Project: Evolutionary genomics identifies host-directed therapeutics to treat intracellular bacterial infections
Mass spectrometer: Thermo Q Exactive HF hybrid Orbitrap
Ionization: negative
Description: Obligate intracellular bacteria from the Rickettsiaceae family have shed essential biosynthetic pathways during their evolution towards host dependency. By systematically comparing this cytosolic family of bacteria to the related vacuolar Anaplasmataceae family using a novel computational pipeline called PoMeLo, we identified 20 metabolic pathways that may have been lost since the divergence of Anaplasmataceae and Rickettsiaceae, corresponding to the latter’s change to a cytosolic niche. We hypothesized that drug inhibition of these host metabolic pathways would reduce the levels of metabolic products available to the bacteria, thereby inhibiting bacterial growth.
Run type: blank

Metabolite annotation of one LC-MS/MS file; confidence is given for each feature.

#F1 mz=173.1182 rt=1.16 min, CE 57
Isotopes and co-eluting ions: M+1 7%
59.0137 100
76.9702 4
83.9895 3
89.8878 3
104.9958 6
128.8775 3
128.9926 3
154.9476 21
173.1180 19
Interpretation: The ion is C9H17O3-. (p = 1.00).
Assigned peaks: m/z 59.0137 C2H3O2- | m/z 173.1180 C9H17O3- (precursor)

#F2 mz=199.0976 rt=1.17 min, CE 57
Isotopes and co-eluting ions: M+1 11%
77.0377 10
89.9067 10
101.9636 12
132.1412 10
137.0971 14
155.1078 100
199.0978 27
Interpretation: C10H15O4-; most likely C10H16O4 as [M-H]-. No structure assigned. (p = 0.95).
Assigned peaks: m/z 137.0971 C9H13O- (CH2O3 lost) | m/z 155.1078 C9H15O2- (CO2 lost) | m/z 199.0978 C10H15O4- (precursor)
Possible structures for C10H16O4 [M-H]- (probability): 2,7-dimethyloct-4-enedioic acid, CC(CC=CCC(C)C(=O)O)C(=O)O: 28% | other: 72%

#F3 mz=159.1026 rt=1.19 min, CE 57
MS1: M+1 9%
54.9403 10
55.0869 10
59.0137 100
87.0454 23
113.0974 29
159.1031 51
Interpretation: The ion is C8H15O3-. (p = 0.99).
Assigned peaks: m/z 59.0137 C2H3O2- | m/z 87.0454 C4H7O2- (C4H8O lost) | m/z 113.0974 C7H13O- (CH2O2 lost) | m/z 159.1031 C8H15O3- (precursor)

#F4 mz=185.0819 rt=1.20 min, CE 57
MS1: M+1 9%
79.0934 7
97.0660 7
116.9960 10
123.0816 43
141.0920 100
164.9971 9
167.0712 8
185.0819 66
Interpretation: C9H13O4-; most likely C9H14O4 as [M-H]-. No structure assigned. (p = 0.83).
Assigned peaks: m/z 97.0660 C6H9O- (C3H4O3 lost) | m/z 123.0816 C8H11O- (CH2O3 lost) | m/z 141.0920 C8H13O2- (CO2 lost) | m/z 167.0712 C9H11O3- (H2O lost) | m/z 185.0819 C9H13O4- (precursor)
Possible structures for C9H14O4 [M-H]- (probability): 1,1-Cyclopentanediacetic acid, O=C(O)CC1(CC(=O)O)CCCC1: 8% | Gabapentin Related Compound E, O=C(O)CC1(C(=O)O)CCCCC1: 5% | 3-(Carboxymethyl)-2,2-dimethylcyclobutanecarboxylic acid, CC1(C)C(CC(=O)O)CC1C(=O)O: 3% | other: 84%

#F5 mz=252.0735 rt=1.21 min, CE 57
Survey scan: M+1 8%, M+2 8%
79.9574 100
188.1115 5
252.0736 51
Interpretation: C9H18NO3S2-; most likely C9H19NO3S2 as [M-H]-. No structure assigned. (p = 0.97).
Assigned peaks: m/z 188.1115 C9H18NOS- (O2S lost) | m/z 252.0736 C9H18NO3S2- (precursor)

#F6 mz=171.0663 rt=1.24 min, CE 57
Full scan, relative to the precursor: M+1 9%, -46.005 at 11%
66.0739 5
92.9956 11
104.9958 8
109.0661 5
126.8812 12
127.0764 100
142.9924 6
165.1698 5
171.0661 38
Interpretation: The ion is C8H11O4-. (p = 1.00).
Assigned peaks: m/z 109.0661 C7H9O- (CH2O3 lost) | m/z 127.0764 C7H11O2- (CO2 lost) | m/z 171.0661 C8H11O4- (precursor)

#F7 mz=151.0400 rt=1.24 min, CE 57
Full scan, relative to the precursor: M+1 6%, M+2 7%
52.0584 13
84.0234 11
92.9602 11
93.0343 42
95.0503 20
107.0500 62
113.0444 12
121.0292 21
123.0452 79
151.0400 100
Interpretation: C8H7O3-; most likely C8H8O3 as [M-H]-. No structure assigned. (p = 0.96).
Assigned peaks: m/z 93.0343 C6H5O- (C2H2O2 lost) | m/z 95.0503 C6H7O- (C2O2 lost) | m/z 107.0500 C7H7O- (CO2 lost) | m/z 121.0292 C7H5O2- (CH2O lost) | m/z 123.0452 C7H7O2- (CO lost) | m/z 151.0400 C8H7O3- (precursor)
Possible structures for C8H8O3 [M-H]- (probability): O=C(c1ccccc1)C(O)O: 13% | 2,3-dihydro-1-benzofuran-2,3-diol, OC1Oc2ccccc2C1O: 6% | 3H-2-benzofuran-1,1-diol, OC1(O)OCc2ccccc21: 5% | other: 76%

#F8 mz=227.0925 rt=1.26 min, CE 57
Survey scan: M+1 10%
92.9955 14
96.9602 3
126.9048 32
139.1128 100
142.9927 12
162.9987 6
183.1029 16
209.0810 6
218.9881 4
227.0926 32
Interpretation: C11H15O5-; most likely C11H16O5 as [M-H]-. No structure assigned. (p = 0.97).
Assigned peaks: m/z 139.1128 C9H15O- (C2O4 lost) | m/z 183.1029 C10H15O3- (CO2 lost) | m/z 209.0810 C11H13O4- (H2O lost) | m/z 227.0926 C11H15O5- (precursor)

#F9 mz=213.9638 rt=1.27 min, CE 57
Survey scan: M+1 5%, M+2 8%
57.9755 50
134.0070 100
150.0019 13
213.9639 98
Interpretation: C7H4NO3S2-; most likely C7H5NO3S2 as [M-H]-. No structure assigned. Class: Benzothiazoles. (p = 1.00).
Assigned peaks: m/z 57.9755 CNS- | m/z 134.0070 C7H4NS- (SO3 lost) | m/z 150.0019 C7H4NOS- (O2S lost) | m/z 213.9639 C7H4NO3S2- (precursor)
Possible structures for C7H5NO3S2 [M-H]- (probability): 2-Benzothiazolesulfonic acid, O=S(=O)(O)c1nc2ccccc2s1: 50% | other: 50%

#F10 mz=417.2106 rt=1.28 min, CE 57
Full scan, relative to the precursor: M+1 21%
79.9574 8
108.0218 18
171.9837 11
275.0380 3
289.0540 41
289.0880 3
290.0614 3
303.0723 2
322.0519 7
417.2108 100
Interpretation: C24H33O4S-; most likely C24H34O4S as [M-H]-. No structure assigned. Class: Benzene and substituted derivatives. (p = 1.00).
Assigned peaks: m/z 108.0218 C6H4O2-• | m/z 171.9837 C6H4O4S-• | m/z 275.0380 C14H11O4S- | m/z 289.0540 C15H13O4S- | m/z 417.2108 C24H33O4S- (precursor)

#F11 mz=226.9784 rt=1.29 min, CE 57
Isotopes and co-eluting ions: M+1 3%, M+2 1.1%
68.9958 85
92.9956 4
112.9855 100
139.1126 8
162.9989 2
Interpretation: The ion is C4HF6O4-. (p = 0.96).
Assigned peaks: m/z 68.9958 CF3- | m/z 112.9855 C2F3O2-

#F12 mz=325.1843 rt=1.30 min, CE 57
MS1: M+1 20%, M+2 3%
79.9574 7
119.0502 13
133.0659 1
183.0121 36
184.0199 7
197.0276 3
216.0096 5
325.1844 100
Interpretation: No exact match. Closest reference: C11-LAS, CCCCCCC(CCCC)c1ccc(S(=O)(=O)O)cc1 ([M-H]- 311.1686), shifted by +14.0157 (+CH2). Formula C18H30O3S, [M-H]-. Suggests one more CH2 (methylated form or homolog).
Assigned peaks: m/z 119.0502 C8H7O- | m/z 133.0659 C9H9O- | m/z 183.0121 C8H7O3S- | m/z 184.0199 C8H8O3S-• | m/z 197.0276 C9H9O3S- | m/z 325.1844 C18H29O3S- (precursor)

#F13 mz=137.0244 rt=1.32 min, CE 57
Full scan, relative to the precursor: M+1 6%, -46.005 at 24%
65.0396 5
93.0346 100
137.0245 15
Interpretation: The ion is C7H5O3-. (p = 0.99).
Assigned peaks: m/z 65.0396 C5H5- (C2O3 lost) | m/z 93.0346 C6H5O- (CO2 lost) | m/z 137.0245 C7H5O3- (precursor)

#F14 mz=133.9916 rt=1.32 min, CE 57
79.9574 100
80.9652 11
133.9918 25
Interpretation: C3H4NO3S-; most likely C3H5NO3S as [M-H]-. No structure assigned. (p = 0.99).
Assigned peaks: m/z 80.9652 HO3S- (C3H3N lost) | m/z 133.9918 C3H4NO3S- (precursor)

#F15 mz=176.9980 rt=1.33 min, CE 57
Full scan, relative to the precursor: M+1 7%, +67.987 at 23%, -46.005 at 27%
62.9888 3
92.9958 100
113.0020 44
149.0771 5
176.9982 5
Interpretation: The ion is C4H2F5O2-. (p = 0.99).
Assigned peaks: m/z 92.9958 C3F3- (CH2F2O2 lost) | m/z 113.0020 C3HF4- (CHFO2 lost) | m/z 176.9982 C4H2F5O2- (precursor)

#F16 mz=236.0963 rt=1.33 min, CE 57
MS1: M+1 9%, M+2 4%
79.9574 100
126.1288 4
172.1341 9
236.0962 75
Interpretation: C9H18NO4S-; most likely C9H19NO4S as [M-H]-. No structure assigned. (p = 0.99).
Assigned peaks: m/z 126.1288 C8H16N- | m/z 172.1341 C9H18NO2- (O2S lost) | m/z 236.0962 C9H18NO4S- (precursor)
Possible structures for C9H19NO4S [M-H]- (probability): (dibutylamino)-oxomethanesulfonic acid, CCCCN(CCCC)C(=O)S(=O)(=O)O: 11% | other: 89%

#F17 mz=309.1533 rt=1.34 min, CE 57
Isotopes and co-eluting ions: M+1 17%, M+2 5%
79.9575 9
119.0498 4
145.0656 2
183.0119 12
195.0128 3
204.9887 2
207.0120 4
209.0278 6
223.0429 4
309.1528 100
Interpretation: C17H25O3S-; most likely C17H26O3S as [M-H]-. No structure assigned. (p = 0.99).
Assigned peaks: m/z 119.0498 C8H7O- | m/z 145.0656 C10H9O- | m/z 183.0119 C8H7O3S- | m/z 195.0128 C9H7O3S- | m/z 209.0278 C10H9O3S- | m/z 223.0429 C11H11O3S- (C6H14 lost) | m/z 309.1528 C17H25O3S- (precursor)
Possible structures for C17H26O3S [M-H]- (probability): CCCCCCC1CCC(C)c2ccc(S(=O)(=O)O)cc21: 16% | CCCCCCC1CCC(C)c2cc(S(=O)(=O)O)ccc21 (in silico): 3% | other: 81%

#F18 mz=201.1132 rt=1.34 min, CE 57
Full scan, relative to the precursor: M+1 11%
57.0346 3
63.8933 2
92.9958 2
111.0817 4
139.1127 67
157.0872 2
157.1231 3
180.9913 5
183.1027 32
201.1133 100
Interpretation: [M-H]-, C10H18O4, O=C(O)CCCCCCCCC(=O)O, Sebacic acid [level 2]. Belongs to Lipids and lipid-like molecules / Fatty Acyls.
Assigned peaks: m/z 57.0346 C3H5O- | m/z 111.0817 C7H11O- (C3H6O3 lost) | m/z 139.1127 C9H15O- (CH2O3 lost) | m/z 157.1231 C9H17O2- (CO2 lost) | m/z 183.1027 C10H15O3- (H2O lost) | m/z 201.1133 C10H17O4- (precursor)

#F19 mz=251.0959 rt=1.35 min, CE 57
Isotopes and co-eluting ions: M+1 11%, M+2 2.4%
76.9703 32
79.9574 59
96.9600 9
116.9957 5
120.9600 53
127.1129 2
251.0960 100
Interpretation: C10H19O5S-; most likely C10H20O5S as [M-H]-. No structure assigned. Class: Organic sulfonic acids and derivatives. (p = 0.98).
Assigned peaks: m/z 76.9703 CHO2S- | m/z 96.9600 HO4S- | m/z 120.9600 C2HO4S- | m/z 251.0960 C10H19O5S- (precursor)
Possible structures for C10H20O5S [M-H]- (probability): 2-octoxy-2-oxoethanesulfonic acid, CCCCCCCCOC(=O)CS(=O)(=O)O: 47% | 2-(6-methylheptoxy)-2-oxoethanesulfonic acid, CC(C)CCCCCOC(=O)CS(=O)(=O)O: 6% | CCCCC(CC)COC(=O)CS(=O)(=O)O (in silico): 5% | other: 42%

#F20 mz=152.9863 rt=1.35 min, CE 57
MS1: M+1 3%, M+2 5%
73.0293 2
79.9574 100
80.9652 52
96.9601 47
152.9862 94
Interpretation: C3H5O5S-; most likely C3H6O5S as [M-H]-. No structure assigned. (p = 0.96).
Assigned peaks: m/z 80.9652 HO3S- (C3H4O2 lost) | m/z 96.9601 HO4S- (C3H4O lost) | m/z 152.9862 C3H5O5S- (precursor)
Possible structures for C3H6O5S [M-H]- (probability): 2-oxopropyl hydrogen sulfate, CC(=O)COS(=O)(=O)O: 15% | 2-hydroxy-1-oxopropane-1-sulfonic acid, CC(O)C(=O)S(=O)(=O)O: 14% | ethoxy(oxo)methanesulfonic acid, CCOC(=O)S(=O)(=O)O: 5% | oxiran-2-ylmethyl hydrogen sulfate, O=S(=O)(O)OCC1CO1: 4% | other: 62%
